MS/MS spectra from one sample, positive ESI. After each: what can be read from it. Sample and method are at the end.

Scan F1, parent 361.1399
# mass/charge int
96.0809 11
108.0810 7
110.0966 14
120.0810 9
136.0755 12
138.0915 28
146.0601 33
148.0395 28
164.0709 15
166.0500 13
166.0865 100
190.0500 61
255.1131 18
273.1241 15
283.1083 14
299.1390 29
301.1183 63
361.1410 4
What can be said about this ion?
The ion is C18H21N2O6+. Estimated probability 0.96. tR 143 s.
Peak formulas, by exact mass: 361.1410 = C18H21N2O6+ precursor; 301.1183 = C16H17N2O4+ (C2H4O2 lost); 299.1390 = C17H19N2O3+ (CH2O3 lost); 283.1083 = C16H15N2O3+ (C2H6O3 lost); 273.1241 = C15H17N2O3+ (C3H4O3 lost); 255.1131 = C15H15N2O2+; 190.0500 = C10H8NO3+; 166.0865 = C9H12NO2+; 166.0500 = C8H8NO3+; 164.0709 = C9H10NO2+; 148.0395 = C8H6NO2+; 146.0601 = C9H8NO+; 138.0915 = C8H12NO+; 136.0755 = C8H10NO+; 120.0810 = C8H10N+; 110.0966 = C7H12N+; 108.0810 = C7H10N+; 96.0809 = C6H10N+

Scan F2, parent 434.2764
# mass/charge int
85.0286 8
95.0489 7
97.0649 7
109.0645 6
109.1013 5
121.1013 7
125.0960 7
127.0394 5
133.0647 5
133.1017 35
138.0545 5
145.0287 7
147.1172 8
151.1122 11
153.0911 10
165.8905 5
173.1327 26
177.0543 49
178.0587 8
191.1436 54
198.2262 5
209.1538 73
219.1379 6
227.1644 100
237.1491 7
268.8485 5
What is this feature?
C21H40NO8+; most likely C21H36O8 as [M+NH4]+. No structure assigned. Estimated probability 0.94. tR 145 s.
Peak formulas, by exact mass: 237.1491 = C14H21O3+; 227.1644 = C13H23O3+; 219.1379 = C14H19O2+; 209.1538 = C13H21O2+; 191.1436 = C13H19O+; 177.0543 = C10H9O3+; 173.1327 = C13H17+; 153.0911 = C9H13O2+; 151.1122 = C10H15O+; 147.1172 = C11H15+; 145.0287 = C9H5O2+; 133.1017 = C10H13+; 133.0647 = C9H9O+; 127.0394 = C6H7O3+; 125.0960 = C8H13O+; 121.1013 = C9H13+; 109.1013 = C8H13+; 109.0645 = C7H9O+; 97.0649 = C6H9O+; 95.0489 = C6H7O+; 85.0286 = C4H5O2+

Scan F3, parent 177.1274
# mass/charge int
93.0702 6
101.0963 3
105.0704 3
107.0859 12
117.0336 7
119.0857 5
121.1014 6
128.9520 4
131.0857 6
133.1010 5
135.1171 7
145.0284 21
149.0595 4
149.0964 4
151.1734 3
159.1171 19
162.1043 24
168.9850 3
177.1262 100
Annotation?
The ion is C12H17O+. Estimated probability 0.99. tR 139 s.
Peak formulas, by exact mass: 177.1262 = C12H17O+ precursor; 162.1043 = C11H14O+•; 159.1171 = C12H15+ (H2O lost); 149.0964 = C10H13O+ (C2H4 lost); 135.1171 = C10H15+ (C2H2O lost); 133.1010 = C10H13+ (C2H4O lost); 131.0857 = C10H11+ (C2H6O lost); 121.1014 = C9H13+ (C3H4O lost); 119.0857 = C9H11+ (C3H6O lost); 107.0859 = C8H11+ (C4H6O lost); 105.0704 = C8H9+ (C4H8O lost); 101.0963 = C6H13O+ (C6H4 lost); 93.0702 = C7H9+ (C5H8O lost)

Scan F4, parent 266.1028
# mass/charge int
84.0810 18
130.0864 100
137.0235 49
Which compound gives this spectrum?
C13H16NO5+; most likely C13H15NO5 as [M+H]+. No structure assigned. Estimated probability 1.00. tR 140 s.
Chance of each structure for C13H15NO5 [M+H]+: 1-(2,4-dihydroxybenzoyl)piperidine-2-carboxylic acid, O=C(O)C1CCCCN1C(=O)c1ccc(O)cc1O, p=16%; 1-(2,5-dihydroxybenzoyl)piperidine-2-carboxylic acid, O=C(O)C1CCCCN1C(=O)c1cc(O)ccc1O, p=4%; CC1(C(=O)O)CCCN1C(=O)c1ccc(O)cc1O, p=4%; 1-(2,3-dihydroxybenzoyl)piperidine-2-carboxylic acid, O=C(O)C1CCCCN1C(=O)c1cccc(O)c1O, p=4%; other, p=72%
Peak formulas, by exact mass: 137.0235 = C7H5O3+; 130.0864 = C6H12NO2+; 84.0810 = C5H10N+

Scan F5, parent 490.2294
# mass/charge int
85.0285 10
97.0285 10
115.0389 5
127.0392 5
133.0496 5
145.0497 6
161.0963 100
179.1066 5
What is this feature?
C22H36NO11+; most likely C22H32O11 as [M+NH4]+. No structure assigned. Estimated probability 0.99. tR 139 s.
Peak formulas, by exact mass: 179.1066 = C11H15O2+; 161.0963 = C11H13O+; 145.0497 = C6H9O4+; 133.0496 = C5H9O4+; 127.0392 = C6H7O3+; 115.0389 = C5H7O3+; 97.0285 = C5H5O2+; 85.0285 = C4H5O2+

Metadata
Source: Cucumis melo
MS platform: Q Exactive
Treatment: Pseudomonas 3610
Material: leaf 6
Project: bacterized plants
Keywords: Bacterized plants
